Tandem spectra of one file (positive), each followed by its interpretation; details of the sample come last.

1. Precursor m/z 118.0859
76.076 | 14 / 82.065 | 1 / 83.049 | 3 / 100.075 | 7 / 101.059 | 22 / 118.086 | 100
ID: Assigned ions: 101.059 C5H9O2+, 100.075 C5H10NO+, 83.049 C5H7O+, 76.076 C3H10NO+. The ion is C5H12NO2+. Eluted at 0.3 min.

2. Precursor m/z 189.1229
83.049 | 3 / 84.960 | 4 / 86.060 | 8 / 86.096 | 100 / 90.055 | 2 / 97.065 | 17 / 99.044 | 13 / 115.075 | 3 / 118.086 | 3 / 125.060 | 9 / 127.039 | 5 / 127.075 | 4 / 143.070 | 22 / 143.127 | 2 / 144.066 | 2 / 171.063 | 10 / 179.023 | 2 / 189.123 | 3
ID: Likely formula C8H16N2O3 ([M+H]+, ion C8H17N2O3+). Likely class: Carboxylic acids and derivatives. Eluted at 0.5 min.
Possible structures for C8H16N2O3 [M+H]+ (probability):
0.16 Gly-Leu, CC(C)CC(NC(=O)CN)C(=O)O
0.05 Gly-Ile, CCC(C)C(NC(=O)CN)C(=O)O
0.79 not listed

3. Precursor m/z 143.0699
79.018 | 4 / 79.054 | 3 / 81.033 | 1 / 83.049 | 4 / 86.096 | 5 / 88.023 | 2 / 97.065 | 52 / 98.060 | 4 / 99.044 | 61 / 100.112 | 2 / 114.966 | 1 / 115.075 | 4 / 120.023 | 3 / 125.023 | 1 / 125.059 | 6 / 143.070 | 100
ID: Assigned ions: 125.059 C7H9O2+, 115.075 C6H11O2+, 99.044 C5H7O2+, 97.065 C6H9O+, 83.049 C5H7O+, 79.018 C5H3O+. The ion is C7H11O3+. Eluted at 0.6 min.

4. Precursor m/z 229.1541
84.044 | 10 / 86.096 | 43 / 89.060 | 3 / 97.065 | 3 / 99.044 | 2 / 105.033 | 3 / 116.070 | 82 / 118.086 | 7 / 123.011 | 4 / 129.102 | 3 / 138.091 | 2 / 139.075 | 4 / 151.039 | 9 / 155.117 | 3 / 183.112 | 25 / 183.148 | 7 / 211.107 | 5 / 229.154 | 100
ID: Peaks explained: 183.148 C10H19N2O+, 183.112 C9H15N2O2+, 118.086 C5H12NO2+, 116.070 C5H10NO2+, 86.096 C5H12N+, 84.044 C4H6NO+. Likely formula C11H20N2O3 ([M+H]+, ion C11H21N2O3+). Likely class: Carboxylic acids and derivatives. Eluted at 0.7 min.
Possible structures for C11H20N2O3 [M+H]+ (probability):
0.05 Leucylproline, CC(C)CC(N)C(=O)N1CCCC1C(=O)O
0.04 Pro-ile, CCC(C)C(NC(=O)C1CCCN1)C(=O)O
0.04 H-Ile-Pro-OH, CCC(C)C(N)C(=O)N1CCCC1C(=O)O
0.87 not listed

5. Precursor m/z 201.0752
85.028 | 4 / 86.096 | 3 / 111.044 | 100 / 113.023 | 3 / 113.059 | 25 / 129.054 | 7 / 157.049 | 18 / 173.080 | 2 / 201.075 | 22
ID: Fragments: 113.059 C6H9O2+, 111.044 C6H7O2+. The ion is C9H13O5+. Eluted at 0.8 min.

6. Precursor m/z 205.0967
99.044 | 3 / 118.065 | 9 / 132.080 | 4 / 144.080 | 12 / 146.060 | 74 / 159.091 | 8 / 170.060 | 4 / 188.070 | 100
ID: Fragments: 188.070 C11H10NO2+, 159.091 C10H11N2+, 146.060 C9H8NO+, 144.080 C10H10N+, 132.080 C9H10N+, 118.065 C8H8N+. C11H12N2O2, seen as [M+H]+. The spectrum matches Tryptophan, NC(Cc1c[nH]c2ccccc12)C(=O)O (MSI level 2). The isomer O=C(O)CNCc1c[nH]c2ccccc12 fits about as well. Belongs to Organoheterocyclic compounds > Indoles and derivatives. Eluted at 0.8 min.

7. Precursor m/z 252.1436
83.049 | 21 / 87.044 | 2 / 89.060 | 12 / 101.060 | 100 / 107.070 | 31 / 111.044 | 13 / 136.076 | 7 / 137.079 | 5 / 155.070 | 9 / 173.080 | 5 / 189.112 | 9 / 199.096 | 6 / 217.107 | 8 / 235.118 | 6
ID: Assigned ions: 111.044 C6H7O2+, 107.070 C4H11O3+, 101.060 C5H9O2+, 83.049 C5H7O+. The ion is C10H22NO6+. Eluted at 0.8 min.

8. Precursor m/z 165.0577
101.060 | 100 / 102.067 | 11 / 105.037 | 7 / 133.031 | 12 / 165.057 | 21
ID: Fragment formulas: 133.031 C5H9O2S+, 105.037 C4H9OS+, 101.060 C5H9O2+. Likely formula C6H12O3S ([M+H]+, ion C6H13O3S+). Eluted at 0.9 min.
Possible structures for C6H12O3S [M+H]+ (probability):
0.37 methyl 4-methylsulfinylbutanoate, COC(=O)CCCS(C)=O
0.63 not listed

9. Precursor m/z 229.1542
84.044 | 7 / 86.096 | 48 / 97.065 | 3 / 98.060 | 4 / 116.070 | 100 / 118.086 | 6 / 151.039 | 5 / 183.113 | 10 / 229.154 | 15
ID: Assigned ions: 116.070 C5H10NO2+, 86.096 C5H12N+. Likely formula C11H20N2O3 ([M+H]+, ion C11H21N2O3+). Likely class: Carboxylic acids and derivatives. Eluted at 0.9 min.
Possible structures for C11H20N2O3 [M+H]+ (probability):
0.18 H-Ile-Pro-OH, CCC(C)C(N)C(=O)N1CCCC1C(=O)O
0.14 Leucylproline, CC(C)CC(N)C(=O)N1CCCC1C(=O)O
0.68 not listed

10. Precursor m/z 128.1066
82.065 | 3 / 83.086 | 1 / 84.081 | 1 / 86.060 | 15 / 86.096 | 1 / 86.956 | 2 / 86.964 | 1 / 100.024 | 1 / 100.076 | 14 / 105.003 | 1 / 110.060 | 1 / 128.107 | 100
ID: Main product ions: 100.076 C5H10NO+, 86.060 C4H8NO+, 84.081 C5H10N+, 82.065 C5H8N+. The ion is C7H14NO+. Eluted at 0.9 min.

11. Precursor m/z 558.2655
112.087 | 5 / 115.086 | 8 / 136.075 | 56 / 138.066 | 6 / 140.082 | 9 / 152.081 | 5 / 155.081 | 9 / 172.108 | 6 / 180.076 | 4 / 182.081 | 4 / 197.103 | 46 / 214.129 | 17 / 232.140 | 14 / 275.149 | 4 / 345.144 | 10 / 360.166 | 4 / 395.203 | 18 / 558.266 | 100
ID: Main product ions: 395.203 C17H27N6O5+, 345.144 C18H21N2O5+, 232.140 C8H18N5O3+, 214.129 C8H16N5O2+, 197.103 C8H13N4O2+, 136.075 C8H10NO+. Likely formula C26H35N7O7 ([M+H]+, ion C26H36N7O7+). Likely class: Polypeptides. Eluted at 0.9 min.
Possible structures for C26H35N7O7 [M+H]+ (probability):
0.13 N=C(N)NCCCC(NC(=O)CN)C(=O)NC(Cc1ccc(O)cc1)C(=O)NC(Cc1ccc(O)cc1)C(=O)O (in silico)
0.87 not listed

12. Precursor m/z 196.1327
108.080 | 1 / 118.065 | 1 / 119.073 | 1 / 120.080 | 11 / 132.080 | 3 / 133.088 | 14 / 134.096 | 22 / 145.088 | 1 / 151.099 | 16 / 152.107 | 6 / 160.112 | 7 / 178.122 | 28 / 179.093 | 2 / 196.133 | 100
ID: Peaks explained: 178.122 C11H16NO+, 160.112 C11H14N+, 134.096 C9H12N+, 120.080 C8H10N+. Putatively 2,2'-[(4-Methylphenyl)imino]diethanol (C11H17NO2, [M+H]+): Cc1ccc(N(CCO)CCO)cc1. Eluted at 1.0 min.

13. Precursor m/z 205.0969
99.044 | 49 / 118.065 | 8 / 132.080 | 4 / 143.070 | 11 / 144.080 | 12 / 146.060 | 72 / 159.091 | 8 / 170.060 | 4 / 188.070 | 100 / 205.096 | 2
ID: Peaks explained: 188.070 C11H10NO2+, 146.060 C9H8NO+, 144.080 C10H10N+, 118.065 C8H8N+. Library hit: Tryptophan; C11H12N2O2; [M+H]+; NC(Cc1c[nH]c2ccccc12)C(=O)O. Alternative with the same formula: O=C(O)CNCc1c[nH]c2ccccc12. Compound class: Indoles and derivatives. Eluted at 1.0 min.

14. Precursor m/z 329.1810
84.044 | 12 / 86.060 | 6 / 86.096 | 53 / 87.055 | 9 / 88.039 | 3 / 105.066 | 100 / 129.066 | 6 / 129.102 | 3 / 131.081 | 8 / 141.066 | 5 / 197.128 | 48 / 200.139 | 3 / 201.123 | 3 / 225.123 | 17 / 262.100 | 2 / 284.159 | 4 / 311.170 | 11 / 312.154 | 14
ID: Peaks explained: 312.154 C14H22N3O5+, 225.123 C11H17N2O3+, 197.128 C10H17N2O2+, 105.066 C3H9N2O2+, 86.096 C5H12N+, 84.044 C4H6NO+. Likely formula C14H24N4O5 ([M+H]+, ion C14H25N4O5+). Eluted at 1.0 min.
Possible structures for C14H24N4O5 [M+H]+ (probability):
0.19 CC(C)CC(NC(=O)C1CCC(=O)N1)C(=O)NC(CO)C(N)=O (in silico)
0.81 not listed

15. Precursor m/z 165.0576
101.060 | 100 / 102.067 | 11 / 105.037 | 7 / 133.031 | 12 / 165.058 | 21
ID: Fragments: 133.031 C5H9O2S+, 105.037 C4H9OS+, 101.060 C5H9O2+. Likely formula C6H12O3S ([M+H]+, ion C6H13O3S+). Eluted at 1.0 min.
Possible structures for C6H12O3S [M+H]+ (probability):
0.37 methyl 4-methylsulfinylbutanoate, COC(=O)CCCS(C)=O
0.63 not listed

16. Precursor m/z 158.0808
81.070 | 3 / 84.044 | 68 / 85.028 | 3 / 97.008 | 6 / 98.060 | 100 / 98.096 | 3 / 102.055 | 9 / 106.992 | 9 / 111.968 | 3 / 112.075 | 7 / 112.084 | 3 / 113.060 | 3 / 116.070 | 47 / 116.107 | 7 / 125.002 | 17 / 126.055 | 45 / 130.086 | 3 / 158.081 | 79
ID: Fragments: 98.060 C5H8NO+, 84.044 C4H6NO+. The ion is C7H12NO3+. Eluted at 1.0 min.

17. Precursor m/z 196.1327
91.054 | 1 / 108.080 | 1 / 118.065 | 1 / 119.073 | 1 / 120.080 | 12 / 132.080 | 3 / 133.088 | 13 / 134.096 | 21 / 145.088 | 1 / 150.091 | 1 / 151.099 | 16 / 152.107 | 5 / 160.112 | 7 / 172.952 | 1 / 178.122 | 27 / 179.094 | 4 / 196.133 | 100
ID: Assigned ions: 178.122 C11H16NO+, 160.112 C11H14N+, 134.096 C9H12N+, 120.080 C8H10N+. C11H17NO2, seen as [M+H]+. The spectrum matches 2,2'-[(4-Methylphenyl)imino]diethanol, Cc1ccc(N(CCO)CCO)cc1 (MSI level 2). Eluted at 1.1 min.

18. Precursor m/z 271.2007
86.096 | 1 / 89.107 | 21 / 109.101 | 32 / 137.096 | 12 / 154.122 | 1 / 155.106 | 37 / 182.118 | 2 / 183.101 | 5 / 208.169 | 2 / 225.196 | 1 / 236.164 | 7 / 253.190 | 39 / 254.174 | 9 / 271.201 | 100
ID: Fragments: 253.190 C14H25N2O2+, 155.106 C9H15O2+, 109.101 C8H13+, 89.107 C4H13N2+. Likely formula C14H26N2O3 ([M+H]+, ion C14H27N2O3+). Eluted at 1.1 min.

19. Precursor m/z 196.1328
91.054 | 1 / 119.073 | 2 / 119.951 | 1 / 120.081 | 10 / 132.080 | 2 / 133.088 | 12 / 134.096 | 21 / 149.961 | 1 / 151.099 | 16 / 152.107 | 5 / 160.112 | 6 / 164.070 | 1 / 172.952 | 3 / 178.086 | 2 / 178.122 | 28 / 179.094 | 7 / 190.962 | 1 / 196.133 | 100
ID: Level 2: 2,2'-[(4-Methylphenyl)imino]diethanol | C11H17NO2 | [M+H]+ | Cc1ccc(N(CCO)CCO)cc1. Eluted at 1.2 min.

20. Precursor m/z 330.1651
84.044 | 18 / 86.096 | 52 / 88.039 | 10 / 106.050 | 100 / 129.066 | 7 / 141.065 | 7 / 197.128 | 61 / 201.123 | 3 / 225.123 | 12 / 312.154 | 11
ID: Peaks explained: 197.128 C10H17N2O2+, 106.050 C3H8NO3+, 86.096 C5H12N+. The ion is C14H24N3O6+. Likely class: Carboxylic acids and derivatives. Eluted at 1.2 min.
Possible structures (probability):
0.12 Glu-Leu-Ser, CC(C)CC(NC(=O)C(N)CCC(=O)O)C(=O)NC(CO)C(=O)O as [M+H-H2O]+
0.07 CC(C)CC(NC(=O)C1CCC(=O)N1)C(=O)NC(CO)C(=O)O as [M+H]+ (in silico)
0.04 Glu-Ile-Ser, CCC(C)C(NC(=O)C(N)CCC(=O)O)C(=O)NC(CO)C(=O)O as [M+H-H2O]+
0.77 not listed

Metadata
Organism or sample type: Homo sapiens
Acquired on: Q Exactive
Run details: extract: methanol-water (1:1); method: C18 reverse phase, ESI positive, Q Exactive; material: tooth powder; clinical group: no disease reported
Project: phase2 1000 teeth
Tags: Teeth, Stains
